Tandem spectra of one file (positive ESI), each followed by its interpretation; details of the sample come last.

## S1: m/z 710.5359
145.1019/151 [C11H13+]
147.1173/113 [C11H15+]
159.1184/86 [C12H15+]
199.1488/109 [C15H19+]
201.1634/105
213.1666/84
215.1796/137 [C16H23+]
227.1434/180 [C16H19O+]
227.2011/150 [C14H27O2+]
245.1546/275 [C16H21O2+]
309.2597/1000 [C23H33+]
310.2638/261
319.2435/180 [C24H31+]
337.2532/689 [C24H33O+]
338.2579/131
355.2640/969 [C24H35O2+]
356.2652/226
412.2840/309 [C23H40O6+•]
414.3009/208 [C26H40NO3+]
430.2950/588 [C26H40NO4+]
431.2982/179
708.5084/99
Call: Ion C44H72NO6+, likely [M+H]+ of C44H71NO6; structure open. Likely class: Steroids and steroid derivatives. RT = 574 s.
Ranked candidates for C44H71NO6 [M+H]+: CCCCCC=CCC=CCCCCCCCC(=O)OC1CCC2(C)C(CCC3C2CC(=O)C2(C)C(C(C)CCC(=O)NCC(=O)O)CCC32)C1 (in silico) 0.21 | none of these 0.79

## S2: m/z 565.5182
95.0877/340
97.1024/219 [C7H13+]
107.0883/121
111.1171/243 [C8H15+]
121.1006/172
135.1169/300 [C10H15+]
137.1336/128 [C10H17+]
139.1129/161 [C9H15O+]
149.1328/217 [C11H17+]
153.1283/210 [C10H17O+]
163.1486/241 [C12H19+]
177.1637/149 [C13H21+]
247.2423/478 [C18H31+]
248.2464/161
265.2526/1000 [C18H33O+]
266.2566/184
310.3207/126
504.5519/191
529.4966/208
562.4893/178
562.5316/131
563.4910/211
Call: Ion formula C36H69O4+; adduct and structure open. Likely class: Fatty Acyls. RT = 682 s

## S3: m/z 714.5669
135.1181/41 [C10H15+]
149.1330/44 [C11H17+]
158.0827/97 [C7H12NO3+]
161.1318/46
201.1643/55 [C15H21+]
211.1493/61 [C16H19+]
215.1798/101 [C16H23+]
225.1633/43
229.1598/81 [C16H21O+]
229.1963/51 [C17H25+]
243.1754/48 [C17H23O+]
304.1917/52 [C18H26NO3+]
321.2580/157 [C24H33+]
322.2621/45
332.2228/43 [C20H30NO3+]
339.2689/328 [C24H35O+]
340.2731/99
414.2997/1000
415.3041/284
711.5283/152
712.5330/69
Call: Ion formula C44H76NO6+; adduct and structure open. Likely class: Steroids and steroid derivatives. RT = 615 s

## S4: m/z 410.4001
210.2228/132 [C14H28N+]
228.2327/1000 [C14H30NO+]
229.2365/158
Call: Ion formula C26H52NO2+; adduct and structure open. Likely class: Fatty Acyls. RT = 567 s

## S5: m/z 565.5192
81.0714/87
83.0875/217
93.0719/82
97.1010/182 [C7H13+]
107.0875/80
109.1016/120 [C8H13+]
111.1177/100 [C8H15+]
121.1021/201 [C9H13+]
123.1198/154
135.1178/188 [C10H15+]
139.1128/130 [C9H15O+]
149.1338/202 [C11H17+]
151.1488/81 [C11H19+]
153.1266/186
163.1487/137 [C12H19+]
177.1643/177 [C13H21+]
185.1533/80
191.1805/130 [C14H23+]
247.2428/550 [C18H31+]
248.2448/123
265.2524/1000 [C18H33O+]
266.2586/228
Call: Ion formula C36H69O4+; adduct and structure open. Likely class: Fatty Acyls. RT = 504 s

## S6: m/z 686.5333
135.1175/61 [C10H15+]
158.0808/63
161.1319/78
201.1639/93 [C15H21+]
203.1443/83 [C14H19O+]
211.1479/57
215.1798/84 [C16H23+]
225.1647/68 [C17H21+]
229.1616/48
229.1966/43 [C17H25+]
266.1751/41 [C15H24NO3+]
321.2586/121 [C24H33+]
339.2681/292 [C24H35O+]
340.2728/86
414.3002/1000
415.3036/269
416.3052/62
683.5061/42
Call: Ion formula C42H72NO6+; adduct and structure open. Likely class: Steroids and steroid derivatives. RT = 585 s

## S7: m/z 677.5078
128.0323/29 [C3H7NNaO3+]
309.2780/7 [C18H38NaO2+]
348.2539/20
417.2746/16 [C22H38N2NaO4+]
435.2830/127 [C22H40N2NaO5+]
436.2818/34
437.2928/9 [C25H41O6+]
536.5415/8 [C35H70NO2+]
538.5232/9 [C34H68NO3+]
544.4699/7 [C33H63NNaO3+]
572.4587/11
573.4644/7
590.4791/122
591.4829/47
592.4766/7
615.5113/9 [C36H68N2NaO4+ loss of CH2O3]
659.4979/36 [C37H68N2NaO6+ loss of H2O]
660.4997/19
661.4930/6
675.5098/18
675.5695/7
677.5071/1000 [precursor]
Call: Ion C37H70N2NaO7+, likely [M+Na]+ of C37H70N2O7; structure open. Likely class: Carboxylic acids and derivatives. RT = 600 s.
Ranked candidates for C37H70N2O7 [M+Na]+: CC(C)CCCCCCCCCCCC(=O)OC(CCCCCCCCCCCC(C)C)CC(=O)NCC(=O)NC(CO)C(=O)O 0.48 | NAGlySer 15:0/17:0, CCCCCCCCCCCCCCC(=O)OC(CCCCCCCC)CCCCCCCC(=O)NCC(=O)NC(CO)C(=O)O 0.07 | CCCC(C)CCCCCCCCCC(CC(=O)NCC(=O)NC(CO)C(=O)O)OC(=O)CCCCCCCCCCCC(C)C 0.05 | none of these 0.40

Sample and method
Sample origin: Homo sapiens
Mass spectrometer: maXis
Preparation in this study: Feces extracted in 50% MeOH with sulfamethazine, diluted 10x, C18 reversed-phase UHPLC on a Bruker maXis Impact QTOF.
This injection: method: C18 RP-UHPLC, Bruker maXis Impact; material: feces; extract: 50% methanol; clinical group: HIV infection with opioid and methamphetamine addiction; treatment: with buffer
Title: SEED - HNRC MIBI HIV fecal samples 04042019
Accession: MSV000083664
